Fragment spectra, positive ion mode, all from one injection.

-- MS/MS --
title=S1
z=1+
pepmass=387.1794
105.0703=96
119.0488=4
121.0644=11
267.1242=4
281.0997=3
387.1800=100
Ion C22H27O6+, likely [M+H]+ of C22H26O6; structure open. (p = 0.91). RT 0.5 min.
Ranked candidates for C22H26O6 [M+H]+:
  Cc1ccc(C2OC3COC(c4ccc(C)cc4)OC3C(C(O)CO)O2)cc1, p=0.51
  Cc1ccc(C2OCC(C3OC(c4ccc(C)cc4)OC3C(O)CO)O2)cc1, p=0.05
  Cc1ccc(C2OCC(C(O)C(O)C3COC(c4ccc(C)cc4)O3)O2)cc1, p=0.04
  something else, p=0.40

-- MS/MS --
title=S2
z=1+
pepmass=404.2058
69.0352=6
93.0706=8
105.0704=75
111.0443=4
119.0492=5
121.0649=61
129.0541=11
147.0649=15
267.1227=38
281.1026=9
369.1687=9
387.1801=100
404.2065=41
Ion C22H30NO6+, likely [M+NH4]+ of C22H26O6; structure open. (p = 0.99). RT 0.5 min.
Ranked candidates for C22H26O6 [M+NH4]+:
  Cc1ccc(C2OC3COC(c4ccc(C)cc4)OC3C(C(O)CO)O2)cc1, p=0.47
  Cc1cccc(C2OC3COC(c4cccc(C)c4)OC3C(C(O)CO)O2)c1, p=0.06
  Cc1ccccc1C1OC2COC(c3ccccc3C)OC2C(C(O)CO)O1, p=0.05
  Cc1ccc(C2OCC(C3OC(c4ccc(C)cc4)OC3C(O)CO)O2)cc1, p=0.04
  something else, p=0.38

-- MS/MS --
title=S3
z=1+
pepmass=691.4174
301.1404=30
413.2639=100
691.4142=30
Composition C40H60NaO8+; not identified further. (p = 0.91). RT 2.6 min.

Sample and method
Method: positive mode QTOF
Run type: standard
Material: lipid standards
Project: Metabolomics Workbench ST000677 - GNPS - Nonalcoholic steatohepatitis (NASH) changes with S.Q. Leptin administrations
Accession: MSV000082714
